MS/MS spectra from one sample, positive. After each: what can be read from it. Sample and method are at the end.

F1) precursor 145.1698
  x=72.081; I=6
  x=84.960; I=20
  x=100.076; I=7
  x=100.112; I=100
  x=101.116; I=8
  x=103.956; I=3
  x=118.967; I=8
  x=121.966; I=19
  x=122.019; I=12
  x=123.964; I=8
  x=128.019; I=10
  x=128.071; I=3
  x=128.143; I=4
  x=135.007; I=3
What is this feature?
Likely formula C8H20N2 ([M+H]+, ion C8H21N2+). Likely class: Organonitrogen compounds. Confidence 0.90. tR 1.8 min.
Annotated peaks: 72.081 = C4H10N+ (loss of C4H11N); 100.112 = C6H14N+ (loss of C2H7N)
Ranked candidates for C8H20N2 [M+H]+: N,N'-diethylbutane-1,4-diamine, CCNCCCCNCC 0.27; other 0.73

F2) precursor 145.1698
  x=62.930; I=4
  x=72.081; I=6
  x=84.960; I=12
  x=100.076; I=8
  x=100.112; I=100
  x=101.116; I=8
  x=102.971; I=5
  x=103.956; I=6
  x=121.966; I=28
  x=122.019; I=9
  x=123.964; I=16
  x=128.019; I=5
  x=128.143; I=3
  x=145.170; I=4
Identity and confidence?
Likely formula C8H20N2 ([M+H]+, ion C8H21N2+). Likely class: Organonitrogen compounds. Confidence 0.92. tR 2.2 min.
Annotated peaks: 72.081 = C4H10N+ (loss of C4H11N); 100.112 = C6H14N+ (loss of C2H7N); 145.170 = C8H21N2+ (precursor)
Ranked candidates for C8H20N2 [M+H]+: N,N'-diethylbutane-1,4-diamine, CCNCCCCNCC 0.27; other 0.73

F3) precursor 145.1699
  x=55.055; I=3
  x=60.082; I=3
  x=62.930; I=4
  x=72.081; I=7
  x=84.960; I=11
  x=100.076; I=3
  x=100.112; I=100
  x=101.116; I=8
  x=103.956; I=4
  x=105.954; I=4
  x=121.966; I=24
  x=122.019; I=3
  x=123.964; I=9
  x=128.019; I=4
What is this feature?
Likely formula C8H20N2 ([M+H]+, ion C8H21N2+). Likely class: Organonitrogen compounds. Confidence 0.92. tR 2.3 min.
Annotated peaks: 72.081 = C4H10N+ (loss of C4H11N); 100.112 = C6H14N+ (loss of C2H7N)
Ranked candidates for C8H20N2 [M+H]+: N,N'-diethylbutane-1,4-diamine, CCNCCCCNCC 0.27; other 0.73

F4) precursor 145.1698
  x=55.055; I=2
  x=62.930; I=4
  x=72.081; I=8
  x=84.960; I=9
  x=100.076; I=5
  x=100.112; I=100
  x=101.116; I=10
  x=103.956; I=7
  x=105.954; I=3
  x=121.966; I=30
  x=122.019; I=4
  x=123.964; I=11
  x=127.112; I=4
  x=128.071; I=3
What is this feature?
Likely formula C8H20N2 ([M+H]+, ion C8H21N2+). Likely class: Organonitrogen compounds. Confidence 0.93. tR 2.5 min.
Annotated peaks: 72.081 = C4H10N+ (loss of C4H11N); 100.112 = C6H14N+ (loss of C2H7N)
Ranked candidates for C8H20N2 [M+H]+: N,N'-diethylbutane-1,4-diamine, CCNCCCCNCC 0.28; other 0.72

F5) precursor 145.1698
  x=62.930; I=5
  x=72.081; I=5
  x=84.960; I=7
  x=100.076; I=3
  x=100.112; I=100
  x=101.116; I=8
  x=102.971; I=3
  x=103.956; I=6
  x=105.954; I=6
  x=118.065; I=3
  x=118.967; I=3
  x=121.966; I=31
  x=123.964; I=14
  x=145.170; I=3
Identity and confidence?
Likely formula C8H20N2 ([M+H]+, ion C8H21N2+). Likely class: Organonitrogen compounds. Confidence 0.92. tR 2.8 min.
Annotated peaks: 72.081 = C4H10N+ (loss of C4H11N); 100.112 = C6H14N+ (loss of C2H7N); 145.170 = C8H21N2+ (precursor)
Ranked candidates for C8H20N2 [M+H]+: N,N'-diethylbutane-1,4-diamine, CCNCCCCNCC 0.27; other 0.73

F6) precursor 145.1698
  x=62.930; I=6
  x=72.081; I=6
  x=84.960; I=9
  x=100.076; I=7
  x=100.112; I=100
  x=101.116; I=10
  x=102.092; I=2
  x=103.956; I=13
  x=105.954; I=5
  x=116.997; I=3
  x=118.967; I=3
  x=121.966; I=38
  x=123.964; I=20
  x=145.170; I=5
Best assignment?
Likely formula C8H20N2 ([M+H]+, ion C8H21N2+). Likely class: Organonitrogen compounds. Confidence 0.92. tR 2.9 min.
Annotated peaks: 72.081 = C4H10N+ (loss of C4H11N); 100.112 = C6H14N+ (loss of C2H7N); 145.170 = C8H21N2+ (precursor)
Ranked candidates for C8H20N2 [M+H]+: N,N'-diethylbutane-1,4-diamine, CCNCCCCNCC 0.28; other 0.72

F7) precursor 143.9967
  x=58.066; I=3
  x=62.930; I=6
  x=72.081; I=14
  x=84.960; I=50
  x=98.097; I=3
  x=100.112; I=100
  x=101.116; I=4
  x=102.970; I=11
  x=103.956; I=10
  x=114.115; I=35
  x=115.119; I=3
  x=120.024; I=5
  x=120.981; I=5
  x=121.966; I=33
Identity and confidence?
No annotation. tR 3.4 min.

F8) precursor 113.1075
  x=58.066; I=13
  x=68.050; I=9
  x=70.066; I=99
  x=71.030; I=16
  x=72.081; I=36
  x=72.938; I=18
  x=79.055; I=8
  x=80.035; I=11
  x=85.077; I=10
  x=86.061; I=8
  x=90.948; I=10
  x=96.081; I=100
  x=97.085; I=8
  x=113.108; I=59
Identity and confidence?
The ion is C6H13N2+. Confidence 1.00. tR 3.7 min.
Annotated peaks: 58.066 = C3H8N+ (loss of C3H5N); 68.050 = C4H6N+ (loss of C2H7N); 70.066 = C4H8N+ (loss of C2H5N); 72.081 = C4H10N+ (loss of C2H3N); 85.077 = C4H9N2+ (loss of C2H4); 96.081 = C6H10N+ (loss of NH3); 113.108 = C6H13N2+ (precursor)

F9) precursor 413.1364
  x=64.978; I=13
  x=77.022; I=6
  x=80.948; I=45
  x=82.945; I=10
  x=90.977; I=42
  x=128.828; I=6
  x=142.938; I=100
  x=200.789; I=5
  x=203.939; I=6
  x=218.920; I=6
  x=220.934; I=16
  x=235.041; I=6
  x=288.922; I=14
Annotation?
No annotation. tR 3.8 min.

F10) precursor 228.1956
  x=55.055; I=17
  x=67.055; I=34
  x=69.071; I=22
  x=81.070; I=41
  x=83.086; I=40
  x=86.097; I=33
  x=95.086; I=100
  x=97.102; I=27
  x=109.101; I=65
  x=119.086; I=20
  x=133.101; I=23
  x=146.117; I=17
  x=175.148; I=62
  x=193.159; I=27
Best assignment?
The ion is C13H26NO2+. Likely class: Fatty Acyls. Confidence 1.00. tR 4.0 min.
Annotated peaks: 55.055 = C4H7+; 67.055 = C5H7+; 69.071 = C5H9+; 81.070 = C6H9+; 83.086 = C6H11+; 86.097 = C5H12N+; 95.086 = C7H11+; 97.102 = C7H13+; 109.101 = C8H13+; 119.086 = C9H11+; 133.101 = C10H13+ (loss of C3H13NO2); 146.117 = C7H16NO2+ (loss of C6H10); 175.148 = C13H19+ (loss of 2 H2O + NH3); 193.159 = C13H21O+ (loss of H2O + NH3)

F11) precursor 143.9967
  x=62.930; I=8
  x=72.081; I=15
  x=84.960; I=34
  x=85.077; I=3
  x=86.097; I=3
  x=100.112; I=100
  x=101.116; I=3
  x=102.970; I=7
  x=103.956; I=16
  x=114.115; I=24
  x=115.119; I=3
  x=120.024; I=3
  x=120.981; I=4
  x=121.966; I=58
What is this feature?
No annotation. tR 4.0 min.

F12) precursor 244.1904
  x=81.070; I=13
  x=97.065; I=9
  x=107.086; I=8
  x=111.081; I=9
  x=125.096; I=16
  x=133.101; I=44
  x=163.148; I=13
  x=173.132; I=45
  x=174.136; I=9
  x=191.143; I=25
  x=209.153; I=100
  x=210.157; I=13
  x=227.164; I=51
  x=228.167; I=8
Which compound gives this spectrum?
Likely formula C13H22O3 ([M+NH4]+, ion C13H26NO3+). Confidence 0.95. tR 4.1 min.
Annotated peaks: 81.070 = C6H9+; 97.065 = C6H9O+; 107.086 = C8H11+; 111.081 = C7H11O+; 125.096 = C8H13O+; 133.101 = C10H13+; 163.148 = C12H19+ (loss of CH7NO3); 173.132 = C13H17+ (loss of H9NO3); 191.143 = C13H19O+ (loss of 2 H2O + NH3); 209.153 = C13H21O2+ (loss of H2O + NH3); 227.164 = C13H23O3+ (loss of NH3)
Ranked candidates for C13H22O3 [M+NH4]+: tridecane-2,7,12-trione, CC(=O)CCCCC(=O)CCCCC(C)=O 0.28; other 0.72

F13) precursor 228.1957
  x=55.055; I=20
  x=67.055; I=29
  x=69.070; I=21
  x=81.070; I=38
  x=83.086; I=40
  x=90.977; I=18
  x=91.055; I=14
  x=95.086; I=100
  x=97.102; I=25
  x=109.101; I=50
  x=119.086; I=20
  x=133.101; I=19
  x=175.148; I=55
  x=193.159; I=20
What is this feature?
The ion is C13H26NO2+. Likely class: Fatty Acyls. Confidence 1.00. tR 4.4 min.
Annotated peaks: 55.055 = C4H7+; 67.055 = C5H7+; 69.070 = C5H9+; 81.070 = C6H9+; 83.086 = C6H11+; 91.055 = C7H7+; 95.086 = C7H11+; 97.102 = C7H13+; 109.101 = C8H13+; 119.086 = C9H11+; 133.101 = C10H13+ (loss of C3H13NO2); 175.148 = C13H19+ (loss of 2 H2O + NH3); 193.159 = C13H21O+ (loss of H2O + NH3)

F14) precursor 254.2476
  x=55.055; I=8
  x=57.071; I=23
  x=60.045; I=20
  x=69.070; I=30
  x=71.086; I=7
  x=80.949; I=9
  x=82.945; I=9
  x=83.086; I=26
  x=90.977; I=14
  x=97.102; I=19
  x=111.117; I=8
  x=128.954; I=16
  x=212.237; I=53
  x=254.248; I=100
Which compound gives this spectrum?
The ion is C16H32NO+. Confidence 1.00. tR 4.5 min.
Annotated peaks: 55.055 = C4H7+; 57.071 = C4H9+; 60.045 = C2H6NO+; 69.070 = C5H9+; 71.086 = C5H11+; 83.086 = C6H11+; 97.102 = C7H13+; 111.117 = C8H15+; 212.237 = C14H30N+ (loss of C2H2O); 254.248 = C16H32NO+ (precursor)
Ranked candidates: N-[(Z)-tetradec-9-enyl]acetamide, CCCCC=CCCCCCCCCNC(C)=O as [M+H]+ 0.12; N-(3-hydroxytetradecan-2-yl)acetamide, CCCCCCCCCCCC(O)C(C)NC(C)=O as [M+H-H2O]+ 0.07; other 0.81

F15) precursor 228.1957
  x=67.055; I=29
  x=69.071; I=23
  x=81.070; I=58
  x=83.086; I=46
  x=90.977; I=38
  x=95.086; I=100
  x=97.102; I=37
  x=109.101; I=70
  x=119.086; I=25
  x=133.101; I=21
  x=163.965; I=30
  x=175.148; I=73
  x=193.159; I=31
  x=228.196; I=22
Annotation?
The ion is C13H26NO2+. Likely class: Fatty Acyls. Confidence 1.00. tR 4.6 min.
Annotated peaks: 67.055 = C5H7+; 69.071 = C5H9+; 81.070 = C6H9+; 83.086 = C6H11+; 95.086 = C7H11+; 97.102 = C7H13+; 109.101 = C8H13+; 119.086 = C9H11+; 133.101 = C10H13+ (loss of C3H13NO2); 175.148 = C13H19+ (loss of 2 H2O + NH3); 193.159 = C13H21O+ (loss of H2O + NH3); 228.196 = C13H26NO2+ (precursor)

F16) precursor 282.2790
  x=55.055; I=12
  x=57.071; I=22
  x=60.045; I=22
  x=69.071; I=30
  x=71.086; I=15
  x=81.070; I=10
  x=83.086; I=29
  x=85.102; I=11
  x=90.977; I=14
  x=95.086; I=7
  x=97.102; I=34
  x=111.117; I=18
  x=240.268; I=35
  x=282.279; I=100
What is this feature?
The ion is C18H36NO+. Confidence 1.00. tR 5.0 min.
Annotated peaks: 55.055 = C4H7+; 57.071 = C4H9+; 60.045 = C2H6NO+; 69.071 = C5H9+; 71.086 = C5H11+; 81.070 = C6H9+; 83.086 = C6H11+; 85.102 = C6H13+; 95.086 = C7H11+; 97.102 = C7H13+; 111.117 = C8H15+; 240.268 = C16H34N+ (loss of C2H2O); 282.279 = C18H36NO+ (precursor)
Ranked candidates: N-[(E)-hexadec-2-enyl]acetamide, CCCCCCCCCCCCCC=CCNC(C)=O as [M+H]+ 0.44; N-[(2S,3R)-3-hydroxyhexadecan-2-yl]acetamide, CCCCCCCCCCCCCC(O)C(C)NC(C)=O as [M+H-H2O]+ 0.08; other 0.48

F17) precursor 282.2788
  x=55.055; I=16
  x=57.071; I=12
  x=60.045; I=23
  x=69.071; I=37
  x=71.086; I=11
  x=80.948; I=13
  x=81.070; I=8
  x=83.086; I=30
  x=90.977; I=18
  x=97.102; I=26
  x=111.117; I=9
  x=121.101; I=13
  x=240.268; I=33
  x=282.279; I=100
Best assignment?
The ion is C18H36NO+. Confidence 1.00. tR 5.3 min.
Annotated peaks: 55.055 = C4H7+; 57.071 = C4H9+; 60.045 = C2H6NO+; 69.071 = C5H9+; 71.086 = C5H11+; 81.070 = C6H9+; 83.086 = C6H11+; 97.102 = C7H13+; 111.117 = C8H15+; 121.101 = C9H13+; 240.268 = C16H34N+ (loss of C2H2O); 282.279 = C18H36NO+ (precursor)
Ranked candidates: N-[(E)-hexadec-2-enyl]acetamide, CCCCCCCCCCCCCC=CCNC(C)=O as [M+H]+ 0.44; N-[(2S,3R)-3-hydroxyhexadecan-2-yl]acetamide, CCCCCCCCCCCCCC(O)C(C)NC(C)=O as [M+H-H2O]+ 0.08; other 0.48

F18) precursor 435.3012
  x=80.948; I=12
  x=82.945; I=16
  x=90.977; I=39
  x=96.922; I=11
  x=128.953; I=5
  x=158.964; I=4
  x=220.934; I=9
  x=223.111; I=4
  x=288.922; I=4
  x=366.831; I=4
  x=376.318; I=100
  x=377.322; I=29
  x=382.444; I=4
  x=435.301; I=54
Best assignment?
Unknown. tR 6.2 min.

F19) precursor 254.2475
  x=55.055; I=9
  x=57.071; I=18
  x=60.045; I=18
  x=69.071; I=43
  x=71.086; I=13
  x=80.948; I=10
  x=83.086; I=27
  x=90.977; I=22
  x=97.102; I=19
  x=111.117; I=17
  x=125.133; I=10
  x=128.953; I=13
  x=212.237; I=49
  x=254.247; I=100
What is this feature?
The ion is C16H32NO+. Confidence 1.00. tR 6.2 min.
Annotated peaks: 55.055 = C4H7+; 57.071 = C4H9+; 60.045 = C2H6NO+; 69.071 = C5H9+; 71.086 = C5H11+; 83.086 = C6H11+; 97.102 = C7H13+; 111.117 = C8H15+; 125.133 = C9H17+; 212.237 = C14H30N+ (loss of C2H2O); 254.247 = C16H32NO+ (precursor)
Ranked candidates: N-[(Z)-tetradec-9-enyl]acetamide, CCCCC=CCCCCCCCCNC(C)=O as [M+H]+ 0.12; N-(3-hydroxytetradecan-2-yl)acetamide, CCCCCCCCCCCC(O)C(C)NC(C)=O as [M+H-H2O]+ 0.07; other 0.81

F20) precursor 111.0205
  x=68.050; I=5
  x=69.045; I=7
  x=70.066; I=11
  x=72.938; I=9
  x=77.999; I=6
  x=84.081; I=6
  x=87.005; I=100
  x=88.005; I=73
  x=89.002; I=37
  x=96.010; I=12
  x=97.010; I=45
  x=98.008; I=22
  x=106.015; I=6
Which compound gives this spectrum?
Unknown. tR 6.3 min.

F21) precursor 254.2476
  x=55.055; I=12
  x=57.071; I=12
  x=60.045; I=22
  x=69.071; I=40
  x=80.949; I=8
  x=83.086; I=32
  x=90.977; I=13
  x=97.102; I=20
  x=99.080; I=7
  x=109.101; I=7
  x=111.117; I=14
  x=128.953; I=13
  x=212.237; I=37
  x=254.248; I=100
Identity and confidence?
The ion is C16H32NO+. Confidence 1.00. tR 6.4 min.
Annotated peaks: 55.055 = C4H7+; 57.071 = C4H9+; 60.045 = C2H6NO+; 69.071 = C5H9+; 83.086 = C6H11+; 97.102 = C7H13+; 99.080 = C6H11O+; 109.101 = C8H13+; 111.117 = C8H15+; 212.237 = C14H30N+ (loss of C2H2O); 254.248 = C16H32NO+ (precursor)
Ranked candidates: N-[(Z)-tetradec-9-enyl]acetamide, CCCCC=CCCCCCCCCNC(C)=O as [M+H]+ 0.12; N-(3-hydroxytetradecan-2-yl)acetamide, CCCCCCCCCCCC(O)C(C)NC(C)=O as [M+H-H2O]+ 0.07; other 0.81

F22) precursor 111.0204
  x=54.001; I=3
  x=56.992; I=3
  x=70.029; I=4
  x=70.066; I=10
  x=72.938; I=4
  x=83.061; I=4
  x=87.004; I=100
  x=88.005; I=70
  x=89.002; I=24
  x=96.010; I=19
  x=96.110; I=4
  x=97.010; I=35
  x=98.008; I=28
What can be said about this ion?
Not annotated. tR 6.5 min.

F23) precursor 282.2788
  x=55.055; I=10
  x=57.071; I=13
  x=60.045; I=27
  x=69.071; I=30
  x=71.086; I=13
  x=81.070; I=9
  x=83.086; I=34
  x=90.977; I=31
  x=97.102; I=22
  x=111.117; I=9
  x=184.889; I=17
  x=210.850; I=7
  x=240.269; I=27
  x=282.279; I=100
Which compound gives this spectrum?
The ion is C18H36NO+. Confidence 1.00. tR 6.6 min.
Annotated peaks: 55.055 = C4H7+; 57.071 = C4H9+; 60.045 = C2H6NO+; 69.071 = C5H9+; 71.086 = C5H11+; 81.070 = C6H9+; 83.086 = C6H11+; 97.102 = C7H13+; 111.117 = C8H15+; 240.269 = C16H34N+ (loss of C2H2O); 282.279 = C18H36NO+ (precursor)

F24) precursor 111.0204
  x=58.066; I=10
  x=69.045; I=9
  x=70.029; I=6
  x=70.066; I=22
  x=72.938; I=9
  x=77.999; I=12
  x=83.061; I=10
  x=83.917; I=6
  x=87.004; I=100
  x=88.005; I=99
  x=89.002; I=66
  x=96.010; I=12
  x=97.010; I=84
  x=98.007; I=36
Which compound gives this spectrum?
Unassigned. tR 6.7 min.

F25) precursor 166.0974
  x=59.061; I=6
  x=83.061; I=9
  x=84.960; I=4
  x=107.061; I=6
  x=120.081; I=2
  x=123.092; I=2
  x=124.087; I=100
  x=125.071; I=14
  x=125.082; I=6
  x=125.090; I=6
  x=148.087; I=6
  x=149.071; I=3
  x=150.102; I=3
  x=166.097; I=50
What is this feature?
Likely formula C8H11N3O ([M+H]+, ion C8H12N3O+). Confidence 0.88. tR 7.1 min.
Annotated peaks: 59.061 = C2H7N2+; 83.061 = C4H7N2+ (loss of C4H5NO); 107.061 = C6H7N2+ (loss of C2H5NO); 124.087 = C6H10N3+ (loss of C2H2O); 125.071 = C6H9N2O+ (loss of C2H3N); 148.087 = C8H10N3+ (loss of H2O); 166.097 = C8H12N3O+ (precursor)
Ranked candidates for C8H11N3O [M+H]+: N-(2,5-dimethylpyrimidin-4-yl)acetamide, CC(=O)Nc1nc(C)ncc1C (in silico) 0.09; CC(=O)Nc1cnc(C)nc1C (in silico) 0.04; CC(=O)Nc1nc(C)cnc1C (in silico) 0.04; other 0.83

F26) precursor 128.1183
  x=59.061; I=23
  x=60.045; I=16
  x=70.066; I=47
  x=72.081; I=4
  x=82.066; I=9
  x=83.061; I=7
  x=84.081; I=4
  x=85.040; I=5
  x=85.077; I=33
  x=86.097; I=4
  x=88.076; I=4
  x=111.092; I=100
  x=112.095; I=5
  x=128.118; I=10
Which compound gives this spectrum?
The ion is C6H14N3+. Confidence 1.00. tR 7.1 min.
Annotated peaks: 59.061 = C2H7N2+ (loss of C4H7N); 70.066 = C4H8N+ (loss of C2H6N2); 72.081 = C4H10N+ (loss of C2H4N2); 82.066 = C5H8N+ (loss of CH6N2); 83.061 = C4H7N2+ (loss of C2H7N); 84.081 = C5H10N+ (loss of CH4N2); 85.077 = C4H9N2+ (loss of C2H5N); 86.097 = C5H12N+ (loss of CH2N2); 111.092 = C6H11N2+ (loss of NH3); 128.118 = C6H14N3+ (precursor)
Ranked candidates for C6H13N3 [M+H]+: 2-(2-methyl-4,5-dihydroimidazol-1-yl)ethanamine, CC1=NCCN1CCN 0.10; other 0.90

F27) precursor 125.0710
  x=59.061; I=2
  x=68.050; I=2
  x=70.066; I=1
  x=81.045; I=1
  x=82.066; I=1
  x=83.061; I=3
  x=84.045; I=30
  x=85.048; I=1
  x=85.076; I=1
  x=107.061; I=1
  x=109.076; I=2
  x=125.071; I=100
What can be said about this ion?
The ion is C6H9N2O+. Confidence 1.00. tR 7.2 min.
Annotated peaks: 59.061 = C2H7N2+ (loss of C4H2O); 68.050 = C4H6N+ (loss of C2H3NO); 83.061 = C4H7N2+ (loss of C2H2O); 84.045 = C4H6NO+ (loss of C2H3N); 107.061 = C6H7N2+ (loss of H2O); 125.071 = C6H9N2O+ (precursor)

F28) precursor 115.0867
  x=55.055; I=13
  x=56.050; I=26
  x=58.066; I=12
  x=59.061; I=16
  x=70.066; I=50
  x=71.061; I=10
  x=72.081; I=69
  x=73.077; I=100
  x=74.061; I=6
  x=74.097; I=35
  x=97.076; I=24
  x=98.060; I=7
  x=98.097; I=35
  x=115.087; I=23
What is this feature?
Likely formula C5H10N2O ([M+H]+, ion C5H11N2O+). Confidence 0.93. tR 7.2 min.
Annotated peaks: 55.055 = C4H7+ (loss of CH4N2O); 56.050 = C3H6N+ (loss of C2H5NO); 58.066 = C3H8N+ (loss of C2H3NO); 59.061 = C2H7N2+ (loss of C3H4O); 70.066 = C4H8N+ (loss of CH3NO); 71.061 = C3H7N2+ (loss of C2H4O); 72.081 = C4H10N+ (loss of HNCO); 73.077 = C3H9N2+ (loss of C2H2O); 74.061 = C3H8NO+ (loss of C2H3N); 97.076 = C5H9N2+ (loss of H2O); 98.060 = C5H8NO+ (loss of NH3); 115.087 = C5H11N2O+ (precursor)

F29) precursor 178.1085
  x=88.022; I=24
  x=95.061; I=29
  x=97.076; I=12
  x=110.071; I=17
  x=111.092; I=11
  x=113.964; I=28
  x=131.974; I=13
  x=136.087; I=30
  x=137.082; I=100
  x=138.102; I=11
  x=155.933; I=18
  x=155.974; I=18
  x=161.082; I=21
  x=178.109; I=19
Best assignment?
The ion is C8H12N5+. Confidence 1.00. tR 7.2 min.
Annotated peaks: 95.061 = C5H7N2+ (loss of C3H5N3); 97.076 = C5H9N2+ (loss of C3H3N3); 110.071 = C5H8N3+ (loss of C3H4N2); 111.092 = C6H11N2+ (loss of C2HN3); 136.087 = C7H10N3+ (loss of CH2N2); 137.082 = C6H9N4+ (loss of C2H3N); 138.102 = C7H12N3+ (loss of CN2); 161.082 = C8H9N4+ (loss of NH3); 178.109 = C8H12N5+ (precursor)

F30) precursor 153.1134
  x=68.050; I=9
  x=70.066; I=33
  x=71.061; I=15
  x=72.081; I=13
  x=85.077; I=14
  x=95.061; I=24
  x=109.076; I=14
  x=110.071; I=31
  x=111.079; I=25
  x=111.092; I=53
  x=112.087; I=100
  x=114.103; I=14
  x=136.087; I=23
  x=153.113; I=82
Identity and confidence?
The ion is C7H13N4+. Confidence 1.00. tR 7.2 min.
Annotated peaks: 68.050 = C4H6N+ (loss of C3H7N3); 70.066 = C4H8N+ (loss of C3H5N3); 71.061 = C3H7N2+ (loss of C4H6N2); 72.081 = C4H10N+ (loss of C3H3N3); 85.077 = C4H9N2+ (loss of C3H4N2); 95.061 = C5H7N2+ (loss of C2H6N2); 109.076 = C6H9N2+ (loss of CH4N2); 110.071 = C5H8N3+ (loss of C2H5N); 111.092 = C6H11N2+ (loss of CH2N2); 112.087 = C5H10N3+ (loss of C2H3N); 114.103 = C5H12N3+ (loss of C2HN); 136.087 = C7H10N3+ (loss of NH3); 153.113 = C7H13N4+ (precursor)

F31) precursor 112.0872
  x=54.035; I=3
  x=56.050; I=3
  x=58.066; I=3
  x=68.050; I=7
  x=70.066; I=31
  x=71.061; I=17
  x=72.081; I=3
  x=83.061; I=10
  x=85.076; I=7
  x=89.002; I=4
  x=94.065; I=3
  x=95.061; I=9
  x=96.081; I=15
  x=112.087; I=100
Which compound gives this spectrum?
The ion is C5H10N3+. Confidence 1.00. tR 7.3 min.
Annotated peaks: 54.035 = C3H4N+ (loss of C2H6N2); 56.050 = C3H6N+ (loss of C2H4N2); 58.066 = C3H8N+ (loss of C2H2N2); 68.050 = C4H6N+ (loss of CH4N2); 70.066 = C4H8N+ (loss of CH2N2); 71.061 = C3H7N2+ (loss of C2H3N); 72.081 = C4H10N+ (loss of CN2); 83.061 = C4H7N2+ (loss of CH3N); 85.076 = C4H9N2+ (loss of HCN); 95.061 = C5H7N2+ (loss of NH3); 112.087 = C5H10N3+ (precursor)

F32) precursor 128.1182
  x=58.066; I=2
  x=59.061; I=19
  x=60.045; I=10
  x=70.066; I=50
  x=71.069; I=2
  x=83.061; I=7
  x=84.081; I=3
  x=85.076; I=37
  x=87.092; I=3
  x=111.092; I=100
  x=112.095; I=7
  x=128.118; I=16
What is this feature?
The ion is C6H14N3+. Confidence 1.00. tR 7.3 min.
Annotated peaks: 59.061 = C2H7N2+ (loss of C4H7N); 70.066 = C4H8N+ (loss of C2H6N2); 83.061 = C4H7N2+ (loss of C2H7N); 85.076 = C4H9N2+ (loss of C2H5N); 111.092 = C6H11N2+ (loss of NH3); 128.118 = C6H14N3+ (precursor)
Ranked candidates for C6H13N3 [M+H]+: 2-(2-methyl-4,5-dihydroimidazol-1-yl)ethanamine, CC1=NCCN1CCN 0.10; other 0.90

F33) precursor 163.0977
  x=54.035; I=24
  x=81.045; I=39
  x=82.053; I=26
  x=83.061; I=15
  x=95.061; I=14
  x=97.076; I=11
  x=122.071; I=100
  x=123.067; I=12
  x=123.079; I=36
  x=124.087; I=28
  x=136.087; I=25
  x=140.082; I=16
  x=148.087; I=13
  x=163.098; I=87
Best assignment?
The ion is C8H11N4+. Confidence 1.00. tR 7.4 min.
Annotated peaks: 54.035 = C3H4N+; 81.045 = C4H5N2+ (loss of C4H6N2); 83.061 = C4H7N2+ (loss of C4H4N2); 95.061 = C5H7N2+ (loss of C3H4N2); 97.076 = C5H9N2+ (loss of C3H2N2); 122.071 = C6H8N3+ (loss of C2H3N); 123.067 = C5H7N4+ (loss of C3H4); 123.079 = C6H9N3+•; 124.087 = C6H10N3+ (loss of C2HN); 136.087 = C7H10N3+ (loss of HCN); 163.098 = C8H11N4+ (precursor)

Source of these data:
Sample origin: Homo sapiens
MS platform: Q Exactive
Material: blood plasma
Dataset: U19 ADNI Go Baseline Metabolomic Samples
